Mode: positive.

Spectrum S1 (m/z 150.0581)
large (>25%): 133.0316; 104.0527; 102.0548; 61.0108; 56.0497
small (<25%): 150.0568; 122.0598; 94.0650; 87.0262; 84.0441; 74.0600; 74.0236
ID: Neutral formula C5H11NO2S ([M+H]+); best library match Methionine, SMILES CSCCC(N)C(=O)O. Belongs to Carboxylic acids and derivatives. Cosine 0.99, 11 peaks. RT 2.7 min.
Assigned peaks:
  m/z 150.0568 C5H12NO2S+ (precursor)
  m/z 133.0316 C5H9O2S+ loss of NH3
  m/z 104.0527 C4H10NS+ loss of CH2O2
  m/z 102.0548 C4H8NO2+ loss of CH4S
  m/z 87.0262 C4H7S+ loss of CH5NO2
  m/z 84.0441 C4H6NO+ loss of CH6OS
  m/z 74.0600 C3H8NO+ loss of C2H4OS
  m/z 74.0236 C2H4NO2+ loss of C3H8S
  m/z 61.0108 C2H5S+ loss of C3H7NO2
  m/z 56.0497 C3H6N+ loss of C2H6O2S

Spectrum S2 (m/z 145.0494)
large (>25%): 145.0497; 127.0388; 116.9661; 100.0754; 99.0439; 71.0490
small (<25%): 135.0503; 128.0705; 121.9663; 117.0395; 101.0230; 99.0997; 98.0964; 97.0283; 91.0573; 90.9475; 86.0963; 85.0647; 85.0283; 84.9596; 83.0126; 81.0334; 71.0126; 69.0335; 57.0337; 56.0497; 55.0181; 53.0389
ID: Composition C6H9O4+; not identified further. RT 2.6 min.
Assigned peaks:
  m/z 145.0497 C6H9O4+ (precursor)
  m/z 127.0388 C6H7O3+ loss of H2O
  m/z 99.0439 C5H7O2+ loss of CH2O2
  m/z 97.0283 C5H5O2+ loss of CH4O2
  m/z 85.0283 C4H5O2+ loss of C2H4O2
  m/z 83.0126 C4H3O2+ loss of C2H6O2
  m/z 81.0334 C5H5O+ loss of CH2O2 + H2O
  m/z 71.0490 C4H7O+ loss of C2H2O3
  m/z 69.0335 C4H5O+ loss of C2H4O3
  m/z 57.0337 C3H5O+ loss of C3H4O3
  m/z 53.0389 C4H5+ loss of C2H4O4

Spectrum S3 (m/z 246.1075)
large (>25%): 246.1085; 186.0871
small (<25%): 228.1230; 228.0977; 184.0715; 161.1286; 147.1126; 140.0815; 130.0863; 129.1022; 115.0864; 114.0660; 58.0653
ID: Ion formula probably C9H16N3O5+. RT 2.6 min.
Assigned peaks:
  m/z 246.1085 C9H16N3O5+ (precursor)
  m/z 228.0977 C9H14N3O4+ loss of H2O
  m/z 186.0871 C7H12N3O3+ loss of C2H4O2
  m/z 184.0715 C7H10N3O3+ loss of C2H6O2
  m/z 147.1126 C6H15N2O2+ loss of C3HNO3
  m/z 140.0815 C6H10N3O+ loss of C3H6O4
  m/z 114.0660 C4H8N3O+ loss of C5H8O4

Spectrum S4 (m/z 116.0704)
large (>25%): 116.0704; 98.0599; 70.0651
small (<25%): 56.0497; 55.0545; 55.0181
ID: Composition C5H10NO2+; not identified further. May be an in-source fragment. RT 2.7 min.
Assigned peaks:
  m/z 116.0704 C5H10NO2+ (precursor)
  m/z 98.0599 C5H8NO+ loss of H2O
  m/z 70.0651 C4H8N+ loss of CH2O2
  m/z 55.0545 C4H7+ loss of CH3NO2
  m/z 55.0181 C3H3O+ loss of C2H7NO

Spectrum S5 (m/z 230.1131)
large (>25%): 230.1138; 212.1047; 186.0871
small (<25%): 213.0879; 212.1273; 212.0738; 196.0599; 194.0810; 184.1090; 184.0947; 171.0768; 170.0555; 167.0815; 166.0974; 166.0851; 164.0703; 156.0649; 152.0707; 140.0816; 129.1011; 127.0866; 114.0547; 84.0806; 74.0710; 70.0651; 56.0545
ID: Composition C9H16N3O4+; not identified further. Class: Carboxylic acids and derivatives. RT 2.7 min.
Assigned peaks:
  m/z 230.1138 C9H16N3O4+ (precursor)
  m/z 186.0871 C7H12N3O3+ loss of C2H4O
  m/z 171.0768 C7H11N2O3+ loss of C2H5NO
  m/z 170.0555 C6H8N3O3+ loss of C3H8O
  m/z 167.0815 C8H11N2O2+ loss of CH5NO2
  m/z 166.0974 C8H12N3O+ loss of CH2O2 + H2O
  m/z 156.0649 C7H10NO3+ loss of C2H6N2O
  m/z 152.0707 C8H10NO2+ loss of CH6N2O2
  m/z 140.0816 C6H10N3O+ loss of C3H6O3
  m/z 114.0547 C5H8NO2+ loss of C4H8N2O2
  m/z 84.0806 C5H10N+ loss of C4H6N2O4
  m/z 70.0651 C4H8N+ loss of C5H8N2O4

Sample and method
Organism: Homo sapiens
Preparation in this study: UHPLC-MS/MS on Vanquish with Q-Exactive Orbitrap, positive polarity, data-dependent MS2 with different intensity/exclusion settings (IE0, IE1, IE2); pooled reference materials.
Sample: treatment: omnivore diet; material: stool; method: LC-MS/MS positive, data-dependent MS2 setting IE2; extract: wet
Dataset: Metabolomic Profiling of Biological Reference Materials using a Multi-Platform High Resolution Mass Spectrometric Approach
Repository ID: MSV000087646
